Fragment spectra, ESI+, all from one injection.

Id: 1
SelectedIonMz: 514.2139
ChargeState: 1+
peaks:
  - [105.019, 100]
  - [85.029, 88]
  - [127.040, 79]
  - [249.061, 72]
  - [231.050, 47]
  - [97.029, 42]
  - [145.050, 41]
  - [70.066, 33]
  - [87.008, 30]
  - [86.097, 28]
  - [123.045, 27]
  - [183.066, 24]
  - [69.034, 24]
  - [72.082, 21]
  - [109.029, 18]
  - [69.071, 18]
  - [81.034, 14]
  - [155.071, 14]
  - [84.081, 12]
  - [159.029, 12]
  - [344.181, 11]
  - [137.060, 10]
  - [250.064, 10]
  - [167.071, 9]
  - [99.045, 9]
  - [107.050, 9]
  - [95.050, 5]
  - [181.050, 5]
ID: Composition C20H36NO14+; not identified further. RT = 465 s

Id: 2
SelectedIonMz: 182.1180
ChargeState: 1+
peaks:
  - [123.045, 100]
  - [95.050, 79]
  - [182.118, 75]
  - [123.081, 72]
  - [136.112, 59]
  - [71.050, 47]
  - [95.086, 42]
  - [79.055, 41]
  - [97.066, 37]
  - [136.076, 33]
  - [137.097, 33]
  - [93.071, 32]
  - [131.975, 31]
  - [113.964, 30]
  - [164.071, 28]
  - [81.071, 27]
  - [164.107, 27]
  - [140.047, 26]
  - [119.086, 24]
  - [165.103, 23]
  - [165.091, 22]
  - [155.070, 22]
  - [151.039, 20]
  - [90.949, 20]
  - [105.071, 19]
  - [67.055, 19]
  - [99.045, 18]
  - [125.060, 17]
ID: Composition C10H16NO2+; not identified further. RT = 465 s

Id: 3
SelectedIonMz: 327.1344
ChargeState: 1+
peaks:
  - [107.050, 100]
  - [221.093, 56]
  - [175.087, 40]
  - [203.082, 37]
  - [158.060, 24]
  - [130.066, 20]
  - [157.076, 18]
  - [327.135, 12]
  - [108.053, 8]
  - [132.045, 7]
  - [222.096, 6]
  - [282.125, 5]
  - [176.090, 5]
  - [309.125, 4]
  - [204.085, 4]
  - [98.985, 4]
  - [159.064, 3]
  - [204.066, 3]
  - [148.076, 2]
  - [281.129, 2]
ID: C18H19N2O4+; most likely C18H18N2O4 as [M+H]+. No structure assigned. RT = 466 s

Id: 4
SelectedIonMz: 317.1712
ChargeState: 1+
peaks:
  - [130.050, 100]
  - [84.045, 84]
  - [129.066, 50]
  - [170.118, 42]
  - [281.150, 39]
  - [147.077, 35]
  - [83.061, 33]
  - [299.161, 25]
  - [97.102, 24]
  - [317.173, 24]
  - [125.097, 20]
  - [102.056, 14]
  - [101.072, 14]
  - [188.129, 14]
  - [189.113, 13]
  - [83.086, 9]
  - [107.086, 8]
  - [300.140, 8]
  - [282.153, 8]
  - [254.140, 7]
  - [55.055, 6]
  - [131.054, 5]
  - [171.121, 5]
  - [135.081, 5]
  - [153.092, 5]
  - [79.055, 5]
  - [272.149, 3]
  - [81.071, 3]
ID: C14H25N2O6+; most likely C14H24N2O6 as [M+H]+. No structure assigned. Class: Carboxylic acids and derivatives. RT = 466 s.
Candidates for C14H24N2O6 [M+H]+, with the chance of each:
- NC(=O)CCC(NC(=O)CCCCCCCC(=O)O)C(=O)O (in silico): 0.20
- other: 0.80

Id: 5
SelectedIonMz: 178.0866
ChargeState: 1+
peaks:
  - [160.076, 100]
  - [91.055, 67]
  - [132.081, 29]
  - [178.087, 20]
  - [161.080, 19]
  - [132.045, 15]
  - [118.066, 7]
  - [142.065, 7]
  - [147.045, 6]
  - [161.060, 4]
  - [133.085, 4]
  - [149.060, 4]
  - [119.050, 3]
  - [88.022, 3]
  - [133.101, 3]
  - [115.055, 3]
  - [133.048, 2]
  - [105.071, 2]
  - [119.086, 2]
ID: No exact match. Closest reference: N-Methylanthranilic Acid, CNc1ccccc1C(=O)O ([M+H]+ 152.0706), shifted by +26.0157 (+C2H2). 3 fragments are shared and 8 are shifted. That gives C10H11NO2 ([M+H]+). Probably C2H2 more (two carbons and a double bond); the site is not known. Treat the relationship as a lead only. RT = 467 s

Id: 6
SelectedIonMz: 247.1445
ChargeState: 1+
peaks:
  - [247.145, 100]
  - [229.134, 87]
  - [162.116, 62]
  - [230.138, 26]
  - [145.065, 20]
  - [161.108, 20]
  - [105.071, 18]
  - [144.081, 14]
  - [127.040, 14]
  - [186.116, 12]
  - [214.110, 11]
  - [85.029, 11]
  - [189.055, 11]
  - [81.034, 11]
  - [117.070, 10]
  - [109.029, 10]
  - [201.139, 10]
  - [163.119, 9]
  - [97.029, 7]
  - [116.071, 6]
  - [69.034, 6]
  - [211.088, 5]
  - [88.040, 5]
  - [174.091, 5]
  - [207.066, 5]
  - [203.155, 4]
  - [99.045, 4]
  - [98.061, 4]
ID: Composition C14H19N2O2+; not identified further. RT = 467 s

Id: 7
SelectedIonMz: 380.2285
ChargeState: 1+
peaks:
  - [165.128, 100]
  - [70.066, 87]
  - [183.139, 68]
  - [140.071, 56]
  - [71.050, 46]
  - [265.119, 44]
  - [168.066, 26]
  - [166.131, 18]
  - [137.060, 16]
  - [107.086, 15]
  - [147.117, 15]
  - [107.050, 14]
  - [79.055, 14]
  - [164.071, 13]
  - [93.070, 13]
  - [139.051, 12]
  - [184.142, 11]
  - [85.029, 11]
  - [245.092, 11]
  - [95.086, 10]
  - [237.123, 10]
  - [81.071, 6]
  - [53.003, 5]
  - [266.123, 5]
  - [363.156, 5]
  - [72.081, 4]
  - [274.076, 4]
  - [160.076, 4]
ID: Composition C17H34NO8+; not identified further. RT = 468 s

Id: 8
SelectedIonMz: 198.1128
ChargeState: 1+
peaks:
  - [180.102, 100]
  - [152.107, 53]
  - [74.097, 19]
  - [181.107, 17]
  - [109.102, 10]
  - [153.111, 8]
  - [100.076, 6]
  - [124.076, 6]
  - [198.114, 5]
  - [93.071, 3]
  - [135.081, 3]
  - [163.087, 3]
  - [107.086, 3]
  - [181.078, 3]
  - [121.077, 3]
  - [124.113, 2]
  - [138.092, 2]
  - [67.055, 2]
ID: C10H16NO3+; most likely C10H15NO3 as [M+H]+. No structure assigned. RT = 468 s

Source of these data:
Organism: Cyrtopodium glutiniferum
MS platform: Q Exactive Plus
Preparation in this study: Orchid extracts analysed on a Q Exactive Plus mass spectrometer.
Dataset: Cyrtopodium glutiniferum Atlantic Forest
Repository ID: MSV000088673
